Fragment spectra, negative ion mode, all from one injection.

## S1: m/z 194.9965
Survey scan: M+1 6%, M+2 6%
strong (>30%): 80.964 [HO3S- (C5H6O3 lost)] 194.997 [C5H7O6S- (precursor)]
medium (5-30%): 130.992
weak (<5%): 57.891 79.957
Interpretation: C5H7O6S-; most likely C5H8O6S as [M-H]-. No structure assigned. RT 1.5 min. CE 57.
Candidates for C5H8O6S [M-H]-, with the chance of each: O=C(O)C(=O)CCCS(=O)(=O)O (in silico): 0.07; 2-oxo-4-sulfopentanoic acid, CC(CC(=O)C(=O)O)S(=O)(=O)O: 0.05; COC(=O)C(=O)CCS(=O)(=O)O (in silico): 0.03; other: 0.85

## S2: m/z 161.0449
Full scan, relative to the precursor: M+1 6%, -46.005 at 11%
strong (>30%): 87.008 [C3H3O3- (C3H6O2 lost)]
medium (5-30%): 99.044 [C5H7O2- (CH2O3 lost)] 116.927 161.045 [C6H9O5- (precursor)]
weak (<5%): 73.029 [C3H5O2- (C3H4O3 lost)] 91.956 101.024 [C4H5O3- (C2H4O2 lost)]
Interpretation: The ion is C6H9O5-. RT 1.6 min. CE 57.

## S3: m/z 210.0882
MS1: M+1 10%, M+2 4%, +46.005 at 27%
strong (>30%): 151.051 [C7H7N2O2- (C2H5NO lost)] 210.088 [C9H12N3O3- (precursor)]
medium (5-30%): 58.029 [C2H4NO- (C7H8N2O2 lost)] 96.008 [C4H2NO2- (C5H10N2O lost)] 98.024 [C4H4NO2- (C5H8N2O lost)] 113.071 [C5H9N2O- (C4H3NO2 lost)] 119.078 149.071 [C8H9N2O- (CH3NO2 lost)] 165.066 [C8H9N2O2- (CH3NO lost)] 167.082 [C8H11N2O2- (HNCO lost)]
Interpretation: C9H12N3O3-; most likely C9H13N3O3 as [M-H]-. No structure assigned. Class: Carboxylic acids and derivatives. RT 1.5 min. CE 57.
Candidates for C9H13N3O3 [M-H]-, with the chance of each: NC(=O)CC1NC(=O)C2CCCN2C1=O (in silico): 0.12; other: 0.88

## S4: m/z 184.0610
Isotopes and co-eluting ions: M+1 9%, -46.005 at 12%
strong (>30%): 140.071 [C7H10NO2- (CO2 lost)] 184.061 [C8H10NO4- (precursor)]
medium (5-30%): 52.918 57.036 82.065 [C5H8N- (C3H2O4 lost)] 84.045 [C4H6NO- (C4H4O3 lost)] 96.045 [C5H6NO- (C3H4O3 lost)] 98.060 [C5H8NO- (C3H2O3 lost)] 136.039 [C7H6NO2- (CH4O2 lost)]
Interpretation: The ion is C8H10NO4-. RT 1.4 min. CE 57.

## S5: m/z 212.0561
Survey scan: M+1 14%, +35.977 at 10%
strong (>30%): 108.045 [C6H6NO- (C3H4O4 lost)] 152.035 [C7H6NO3- (C2H4O2 lost)]
medium (5-30%): 63.961 64.969 74.880 80.049 [C5H6N- (C4H4O5 lost)] 107.037 212.055 [C9H10NO5- (precursor)]
weak (<5%): 93.917
Interpretation: The ion is C9H10NO5-. RT 1.4 min. CE 57.

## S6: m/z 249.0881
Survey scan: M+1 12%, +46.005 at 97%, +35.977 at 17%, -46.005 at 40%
strong (>30%): 113.034 [C4H5N2O2- (C8H8O2 lost)] 219.078 [C11H11N2O3- (CH2O lost)]
medium (5-30%): 64.076 99.019 [C3H3N2O2- (C9H10O2 lost)] 111.019 [C4H3N2O2- (C8H10O2 lost)] 119.049 [C8H7O- (C4H6N2O3 lost)]
Interpretation: The ion is C12H13N2O4-. RT 1.4 min. CE 57.

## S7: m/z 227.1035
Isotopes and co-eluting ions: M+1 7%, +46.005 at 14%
strong (>30%): 98.024 [C4H4NO2- (C6H11NO2 lost)] 227.104 [C10H15N2O4- (precursor)]
medium (5-30%): 92.995 142.991 146.107 155.120 162.998 183.113 [C9H15N2O2- (CO2 lost)]
Interpretation: C10H15N2O4-; most likely C10H16N2O4 as [M-H]-. No structure assigned. RT 1.6 min. CE 57.

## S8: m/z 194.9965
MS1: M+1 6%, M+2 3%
strong (>30%): 80.964 [HO3S- (C5H6O3 lost)] 194.996 [C5H7O6S- (precursor)]
weak (<5%): 79.956 130.992
Interpretation: C5H7O6S-; most likely C5H8O6S as [M-H]-. No structure assigned. RT 1.6 min. CE 57.
Candidates for C5H8O6S [M-H]-, with the chance of each: O=C(O)C(=O)CCCS(=O)(=O)O (in silico): 0.07; 2-oxo-4-sulfopentanoic acid, CC(CC(=O)C(=O)O)S(=O)(=O)O: 0.05; COC(=O)C(=O)CCS(=O)(=O)O (in silico): 0.03; other: 0.85

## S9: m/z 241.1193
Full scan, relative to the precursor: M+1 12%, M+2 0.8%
strong (>30%): 197.129 [C10H17N2O2- (CO2 lost)] 241.119 [C11H17N2O4- (precursor)]
medium (5-30%): 82.029 [C4H4NO- (C7H13NO3 lost)] 141.102 [C7H13N2O- (C4H4O3 lost)]
weak (<5%): 70.029 [C3H4NO- (C8H13NO3 lost)] 84.044 112.040 [C5H6NO2- (C6H11NO2 lost)] 114.092 127.051 [C5H7N2O2- (C6H10O2 lost)] 130.087 [C6H12NO2- (C5H5NO2 lost)]
Interpretation: The ion is C11H17N2O4-. RT 1.5 min. CE 57.

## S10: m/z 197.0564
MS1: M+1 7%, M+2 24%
strong (>30%): 125.035 [C5H5N2O2- (C3H4O2 lost)] 153.067 [C7H9N2O2- (CO2 lost)] 197.057 [C8H9N2O4- (precursor)]
medium (5-30%): 125.071 [C6H9N2O- (C2O3 lost)] 128.994 [C3HN2O4- (C5H8 lost)] 130.119 137.034 [C6H5N2O2- (C2H4O2 lost)] 138.043
Interpretation: The ion is C8H9N2O4-. RT 1.4 min. CE 57.

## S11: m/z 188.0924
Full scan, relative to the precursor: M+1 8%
strong (>30%): 86.060 [C4H8NO- (C4H6O3 lost)] 118.050 [C4H8NO3- (C4H6O lost)] 188.093 [C8H14NO4- (precursor)]
medium (5-30%): 99.925 100.040 [C4H6NO2- (C4H8O2 lost)] 112.076 [C6H10NO- (C2H4O3 lost)] 115.920 141.867 144.103 [C7H14NO2- (CO2 lost)] 170.081 [C8H12NO3- (H2O lost)]
Interpretation: The ion is C8H14NO4-. RT 1.5 min. CE 57.

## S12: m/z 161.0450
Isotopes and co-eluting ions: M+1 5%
strong (>30%): 87.008 [C3H3O3- (C3H6O2 lost)]
medium (5-30%): 99.044 [C5H7O2- (CH2O3 lost)] 161.044 [C6H9O5- (precursor)]
weak (<5%): 88.082 116.928 136.000
Interpretation: The ion is C6H9O5-. RT 1.5 min. CE 57.

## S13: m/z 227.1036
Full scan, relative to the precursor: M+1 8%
strong (>30%): 98.024 [C4H4NO2- (C6H11NO2 lost)] 183.114 [C9H15N2O2- (CO2 lost)] 227.104 [C10H15N2O4- (precursor)]
medium (5-30%): 72.062 91.110 92.995 97.039 [C4H5N2O- (C6H10O3 lost)] 142.992 218.936
Interpretation: C10H15N2O4-; most likely C10H16N2O4 as [M-H]-. No structure assigned. RT 1.6 min. CE 57.
Candidates for C10H16N2O4 [M-H]-, with the chance of each: CC(C)CC1NC(=O)C(CC(=O)O)NC1=O: 0.07; 2-(5-butan-2-yl-3,6-dioxopiperazin-2-yl)acetic acid, CCC(C)C1NC(=O)C(CC(=O)O)NC1=O (in silico): 0.04; other: 0.89

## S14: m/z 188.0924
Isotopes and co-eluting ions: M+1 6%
strong (>30%): 86.060 [C4H8NO- (C4H6O3 lost)] 188.092 [C8H14NO4- (precursor)]
medium (5-30%): 99.925 100.040 [C4H6NO2- (C4H8O2 lost)] 112.076 [C6H10NO- (C2H4O3 lost)] 118.050 [C4H8NO3- (C4H6O lost)] 126.055 [C6H8NO2- (C2H6O2 lost)] 126.092 [C7H12NO- (CH2O3 lost)] 144.102 [C7H14NO2- (CO2 lost)] 170.082 [C8H12NO3- (H2O lost)]
Interpretation: The ion is C8H14NO4-. RT 1.4 min. CE 57.

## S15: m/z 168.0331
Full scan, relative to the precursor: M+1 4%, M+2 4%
strong (>30%): 79.956 96.959 [HO4S- (C4H9N lost)] 168.033 [C4H10NO4S- (precursor)]
medium (5-30%): 95.952
weak (<5%): 108.044
Interpretation: The ion is C4H10NO4S-. RT 1.5 min. CE 57.

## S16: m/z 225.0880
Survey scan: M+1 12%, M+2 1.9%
strong (>30%): 181.098 [C9H13N2O2- (CO2 lost)] 225.088 [C10H13N2O4- (precursor)]
medium (5-30%): 59.013 [C2H3O2- (C8H10N2O2 lost)] 71.013 [C3H3O2- (C7H10N2O2 lost)] 112.039 [C5H6NO2- (C5H7NO2 lost)] 113.071 [C5H9N2O- (C5H4O3 lost)] 125.035 [C5H5N2O2- (C5H8O2 lost)] 153.066 [C7H9N2O2- (C3H4O2 lost)] 165.066 [C8H9N2O2- (C2H4O2 lost)] 167.046 [C7H7N2O3- (C3H6O lost)]
Interpretation: The ion is C10H13N2O4-. RT 1.5 min. CE 57.

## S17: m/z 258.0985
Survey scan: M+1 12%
strong (>30%): 130.086 [C6H12NO2- (C5H4O4 lost)] 170.118 [C9H16NO2- (C2O4 lost)] 214.108 [C10H16NO4- (CO2 lost)]
medium (5-30%): 155.853
Interpretation: C11H16NO6-; most likely C11H17NO6 as [M-H]-. No structure assigned. Class: Carboxylic acids and derivatives. RT 1.6 min. CE 57.

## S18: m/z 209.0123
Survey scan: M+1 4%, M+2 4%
strong (>30%): 80.964 [HO3S- (C6H8O3 lost)]
medium (5-30%): 209.012 [C6H9O6S- (precursor)]
weak (<5%): 58.903 80.916 104.945 125.002 145.007 188.998
Interpretation: C6H9O6S-; most likely C6H10O6S as [M-H]-. No structure assigned. RT 1.4 min. CE 57.

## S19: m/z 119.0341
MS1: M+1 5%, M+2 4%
strong (>30%): 59.013 [C2H3O2- (C2H4O2 lost)]
medium (5-30%): 73.028 [C3H5O2- (CH2O2 lost)] 119.034 [C4H7O4- (precursor)]
weak (<5%): 80.027
Interpretation: The ion is C4H7O4-. RT 1.7 min. CE 57.

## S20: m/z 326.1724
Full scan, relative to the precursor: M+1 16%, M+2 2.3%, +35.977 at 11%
strong (>30%): 116.071 [C5H10NO2-] 326.173 [C15H24N3O5- (precursor)]
medium (5-30%): 82.029 [C4H4NO-] 171.150 [C9H19N2O- (C6H5NO4 lost)] 183.113 [C9H15N2O2- (C6H9NO3 lost)] 209.093 [C10H13N2O3- (C5H11NO2 lost)] 282.182 [C14H24N3O3- (CO2 lost)]
weak (<5%): 155.082 [C7H11N2O2- (C8H13NO3 lost)] 165.184
Interpretation: The ion is C15H24N3O5-. RT 1.6 min. CE 57.

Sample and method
MS platform: Thermo Q Exactive HF hybrid Orbitrap
Study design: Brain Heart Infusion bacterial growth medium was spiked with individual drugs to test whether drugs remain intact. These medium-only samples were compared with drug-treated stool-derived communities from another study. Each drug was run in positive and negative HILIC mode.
Run details: run type: pooled QC; chromatography: HILIC; ACQUITY UPLC BEH Amide (150 x 2.1mm,1.7um); material: Media; factor: Pool; sample source: bacterial growth media
Study: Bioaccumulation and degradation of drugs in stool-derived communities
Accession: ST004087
